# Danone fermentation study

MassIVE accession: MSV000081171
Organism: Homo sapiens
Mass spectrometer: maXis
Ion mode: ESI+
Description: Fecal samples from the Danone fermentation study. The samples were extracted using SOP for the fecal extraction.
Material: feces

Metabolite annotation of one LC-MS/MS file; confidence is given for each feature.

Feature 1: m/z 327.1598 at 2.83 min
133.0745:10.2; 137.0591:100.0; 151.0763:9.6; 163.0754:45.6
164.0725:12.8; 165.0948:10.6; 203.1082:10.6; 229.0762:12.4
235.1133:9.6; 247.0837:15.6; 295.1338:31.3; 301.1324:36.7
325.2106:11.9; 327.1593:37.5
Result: Composition C20H23O4+; not identified further.
Assigned peaks: 137.0591: C8H9O2+ | 151.0763: C9H11O2+ | 163.0754: C10H11O2+ | 295.1338: C19H19O3+ (CH4O lost) | 327.1593: precursor
Structure candidates for C20H26O6 [M+H-2H2O]+, most likely first: Secoisolariciresinol, COc1cc(CC(CO)C(CO)Cc2ccc(O)c(OC)c2)ccc1O, p=0.25 | something else, p=0.75

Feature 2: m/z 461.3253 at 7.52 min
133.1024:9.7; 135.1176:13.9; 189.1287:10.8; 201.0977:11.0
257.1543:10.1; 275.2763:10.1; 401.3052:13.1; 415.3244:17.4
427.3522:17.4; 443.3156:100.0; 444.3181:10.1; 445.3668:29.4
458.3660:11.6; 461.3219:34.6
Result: Composition C28H45O5+; not identified further.
Assigned peaks: 135.1176: C10H15+ | 257.1543: C17H21O2+ | 401.3052: C26H41O3+ (C2H4O2 lost) | 443.3156: C28H43O4+ (H2O lost) | 461.3219: precursor

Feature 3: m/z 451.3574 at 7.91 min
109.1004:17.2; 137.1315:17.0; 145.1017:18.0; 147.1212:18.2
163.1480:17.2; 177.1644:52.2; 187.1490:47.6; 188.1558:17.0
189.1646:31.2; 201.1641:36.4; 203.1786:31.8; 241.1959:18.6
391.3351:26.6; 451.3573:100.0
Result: Composition C31H47O2+; not identified further.
Assigned peaks: 109.1004: C8H13+ | 137.1315: C10H17+ | 145.1017: C11H13+ | 163.1480: C12H19+ | 177.1644: C13H21+ | 187.1490: C14H19+ | 188.1558: C14H20+• | 189.1646: C14H21+ | 201.1641: C15H21+ | 203.1786: C15H23+ | 241.1959: C18H25+ | 391.3351: C29H43+ (C2H4O2 lost) | 451.3573: precursor
Structure candidates for C31H48O3 [M+H-H2O]+, most likely first: methyl betulonate, C=C(C)C1CCC2(C(=O)OC)CCC3(C)C(CCC4C5(C)CCC(=O)C(C)(C)C5CCC43C)C12, p=0.10 | something else, p=0.90

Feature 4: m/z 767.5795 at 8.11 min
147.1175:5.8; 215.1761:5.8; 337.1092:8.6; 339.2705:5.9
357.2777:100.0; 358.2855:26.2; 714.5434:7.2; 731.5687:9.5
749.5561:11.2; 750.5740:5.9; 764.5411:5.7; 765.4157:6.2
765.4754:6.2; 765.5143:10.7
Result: Likely formula C48H78O7 ([M+H]+, ion C48H79O7+).
Assigned peaks: 147.1175: C11H15+ | 357.2777: C24H37O2+ | 358.2855: C24H38O2+•
Structure candidates for C48H78O7 [M+H]+, most likely first: CC(CCC(=O)OC1CCC2(C)C(C1)CC(O)C1C2CCC2(C)C(C(C)CCC(=O)O)CCC12)C1CCC2C3C(O)CC4CC(O)CCC4(C)C3CCC12C, p=0.10 | CC(CCC(=O)OC(=O)CCC(C)C1CCC2C3C(O)CC4CC(O)CCC4(C)C3CCC12C)C1CCC2C3C(O)CC4CC(O)CCC4(C)C3CCC12C, p=0.06 | CC(CCC(=O)OC1CCC2(C)C(CCC3C2CC(O)C2(C)C(C(C)CCC(=O)O)CCC32)C1)C1CCC2C3CCC4CC(O)CCC4(C)C3CC(O)C12C, p=0.03 | something else, p=0.81
